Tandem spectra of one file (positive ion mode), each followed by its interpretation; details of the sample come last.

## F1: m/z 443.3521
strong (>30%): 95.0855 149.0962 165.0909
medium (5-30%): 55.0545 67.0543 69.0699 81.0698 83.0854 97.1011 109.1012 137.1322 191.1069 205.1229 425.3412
Composition C29H47O3+; not identified further. Class: Prenol lipids. Eluted at 458 s.
Peak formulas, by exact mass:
55.0545 = C4H7+
67.0543 = C5H7+
69.0699 = C5H9+
81.0698 = C6H9+
83.0854 = C6H11+
95.0855 = C7H11+
97.1011 = C7H13+
109.1012 = C8H13+
137.1322 = C10H17+
149.0962 = C10H13O+
165.0909 = C10H13O2+
191.1069 = C12H15O2+
205.1229 = C13H17O2+
425.3412 = C29H45O2+ loss of H2O

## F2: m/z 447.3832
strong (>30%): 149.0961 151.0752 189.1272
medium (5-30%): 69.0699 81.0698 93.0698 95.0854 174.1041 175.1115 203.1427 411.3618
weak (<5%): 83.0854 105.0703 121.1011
Composition C29H51O3+; not identified further. Eluted at 450 s.
Peak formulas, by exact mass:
69.0699 = C5H9+
81.0698 = C6H9+
83.0854 = C6H11+
93.0698 = C7H9+
95.0854 = C7H11+
121.1011 = C9H13+
149.0961 = C10H13O+
151.0752 = C9H11O2+
175.1115 = C12H15O+
189.1272 = C13H17O+
203.1427 = C14H19O+
411.3618 = C29H47O+ loss of 2 H2O

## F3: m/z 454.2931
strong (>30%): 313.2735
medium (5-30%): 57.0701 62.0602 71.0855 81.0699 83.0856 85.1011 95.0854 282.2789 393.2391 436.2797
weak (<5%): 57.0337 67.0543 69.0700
lysophosphatidylethanolamine; LPE 16:0; C21H44NO7P; [M+H]+. Branching and the place of the chain on the backbone are not determined. Eluted at 457 s.
Peak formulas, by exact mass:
57.0337 = C3H5O+
57.0701 = C4H9+
62.0602 = C2H8NO+
67.0543 = C5H7+
69.0700 = C5H9+
71.0855 = C5H11+
81.0699 = C6H9+
83.0856 = C6H11+
85.1011 = C6H13+
95.0854 = C7H11+
282.2789 = C18H36NO+
313.2735 = C19H37O3+
393.2391 = C19H38O6P+ loss of C2H7NO

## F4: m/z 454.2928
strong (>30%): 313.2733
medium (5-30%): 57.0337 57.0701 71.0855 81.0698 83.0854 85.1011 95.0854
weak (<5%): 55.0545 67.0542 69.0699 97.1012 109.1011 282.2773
[M+H]+ of LPE 16:0, C21H44NO7P (rule-based lipid annotation). Eluted at 451 s.
Peak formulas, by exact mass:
55.0545 = C4H7+
57.0337 = C3H5O+
57.0701 = C4H9+
67.0542 = C5H7+
69.0699 = C5H9+
71.0855 = C5H11+
81.0698 = C6H9+
83.0854 = C6H11+
85.1011 = C6H13+
95.0854 = C7H11+
109.1011 = C8H13+
313.2733 = C19H37O3+

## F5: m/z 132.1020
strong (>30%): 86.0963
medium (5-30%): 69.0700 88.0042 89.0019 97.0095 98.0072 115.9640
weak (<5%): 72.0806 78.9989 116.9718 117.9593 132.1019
C6H14NO2+; most likely C6H13NO2 as [M+H]+. No structure assigned. Class: Carboxylic acids and derivatives. Eluted at 454 s.
Peak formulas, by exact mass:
69.0700 = C5H9+ loss of CH5NO2
86.0963 = C5H12N+ loss of CH2O2
132.1019 = precursor
Ranked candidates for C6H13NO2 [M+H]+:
0.13 Leucine, CC(C)CC(N)C(=O)O
0.06 Isoleucine, CCC(C)C(N)C(=O)O
0.04 Norleucine, CCCCC(N)C(=O)O
0.77 something else

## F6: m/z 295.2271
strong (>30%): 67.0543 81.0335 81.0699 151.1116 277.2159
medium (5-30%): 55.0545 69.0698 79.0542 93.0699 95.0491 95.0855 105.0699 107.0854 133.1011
Composition C18H31O3+; not identified further. Class: Fatty Acyls. Eluted at 457 s.
Peak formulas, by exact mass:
55.0545 = C4H7+
67.0543 = C5H7+
69.0698 = C5H9+
79.0542 = C6H7+
81.0335 = C5H5O+
81.0699 = C6H9+
93.0699 = C7H9+
95.0491 = C6H7O+
95.0855 = C7H11+
105.0699 = C8H9+
107.0854 = C8H11+
133.1011 = C10H13+
151.1116 = C10H15O+
277.2159 = C18H29O2+ loss of H2O

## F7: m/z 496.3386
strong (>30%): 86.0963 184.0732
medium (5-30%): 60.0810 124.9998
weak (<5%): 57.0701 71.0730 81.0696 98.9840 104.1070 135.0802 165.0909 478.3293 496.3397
Fragments are those of a lysophosphatidylcholine. Mass fits LPC 16:0, C24H50NO7P, as [M+H]+. Eluted at 451 s.
Peak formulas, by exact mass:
60.0810 = C3H10N+
86.0963 = C5H12N+
124.9998 = C2H6O4P+
184.0732 = C5H15NO4P+
496.3397 = precursor

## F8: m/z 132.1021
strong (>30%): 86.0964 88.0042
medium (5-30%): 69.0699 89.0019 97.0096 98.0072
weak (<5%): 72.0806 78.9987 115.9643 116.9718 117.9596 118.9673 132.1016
C6H14NO2+; most likely C6H13NO2 as [M+H]+. No structure assigned. Class: Carboxylic acids and derivatives. Eluted at 458 s.
Peak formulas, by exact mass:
69.0699 = C5H9+ loss of CH5NO2
86.0964 = C5H12N+ loss of CH2O2
132.1016 = precursor
Ranked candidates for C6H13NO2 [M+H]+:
0.13 Leucine, CC(C)CC(N)C(=O)O
0.06 Isoleucine, CCC(C)C(N)C(=O)O
0.04 Norleucine, CCCCC(N)C(=O)O
0.77 something else

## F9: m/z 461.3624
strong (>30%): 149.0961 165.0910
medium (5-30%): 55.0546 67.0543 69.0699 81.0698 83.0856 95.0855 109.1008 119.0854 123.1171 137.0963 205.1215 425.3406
Composition C29H49O4+; not identified further. Class: Prenol lipids. Eluted at 457 s.
Peak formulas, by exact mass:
55.0546 = C4H7+
67.0543 = C5H7+
69.0699 = C5H9+
81.0698 = C6H9+
83.0856 = C6H11+
95.0855 = C7H11+
109.1008 = C8H13+
119.0854 = C9H11+
123.1171 = C9H15+
137.0963 = C9H13O+
149.0961 = C10H13O+
165.0910 = C10H13O2+
205.1215 = C13H17O2+
425.3406 = C29H45O2+ loss of 2 H2O

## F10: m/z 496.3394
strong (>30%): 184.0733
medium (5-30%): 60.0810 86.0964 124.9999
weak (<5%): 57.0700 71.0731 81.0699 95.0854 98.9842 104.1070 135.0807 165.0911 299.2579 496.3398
LPC 16:0, C24H50NO7P, [M+H]+; lysophosphatidylcholine by its class-specific fragments. Eluted at 455 s.
Peak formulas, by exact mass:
60.0810 = C3H10N+
86.0964 = C5H12N+
124.9999 = C2H6O4P+
184.0733 = C5H15NO4P+
496.3398 = precursor

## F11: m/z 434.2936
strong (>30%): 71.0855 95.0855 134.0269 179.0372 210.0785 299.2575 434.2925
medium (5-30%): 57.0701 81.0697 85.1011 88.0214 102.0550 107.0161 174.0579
C22H44NO5S+; most likely C22H43NO5S as [M+H]+. No structure assigned. Class: Carboxylic acids and derivatives. Eluted at 452 s.
Peak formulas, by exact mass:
57.0701 = C4H9+
71.0855 = C5H11+
81.0697 = C6H9+
85.1011 = C6H13+
88.0214 = C3H6NS+
95.0855 = C7H11+
102.0550 = C4H8NO2+
107.0161 = C3H7O2S+
134.0269 = C4H8NO2S+
174.0579 = C7H12NO2S+
179.0372 = C6H11O4S+
210.0785 = C7H16NO4S+
299.2575 = C18H35O3+
434.2925 = precursor

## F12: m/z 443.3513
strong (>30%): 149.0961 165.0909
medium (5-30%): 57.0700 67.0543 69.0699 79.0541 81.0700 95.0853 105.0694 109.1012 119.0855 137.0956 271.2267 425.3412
Composition C29H47O3+; not identified further. Eluted at 450 s.
Peak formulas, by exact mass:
57.0700 = C4H9+
67.0543 = C5H7+
69.0699 = C5H9+
79.0541 = C6H7+
81.0700 = C6H9+
95.0853 = C7H11+
105.0694 = C8H9+
109.1012 = C8H13+
119.0855 = C9H11+
137.0956 = C9H13O+
149.0961 = C10H13O+
165.0909 = C10H13O2+
271.2267 = C16H31O3+
425.3412 = C29H45O2+ loss of H2O

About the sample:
Species: Mus musculus
Acquired on: Q Exactive
Dataset: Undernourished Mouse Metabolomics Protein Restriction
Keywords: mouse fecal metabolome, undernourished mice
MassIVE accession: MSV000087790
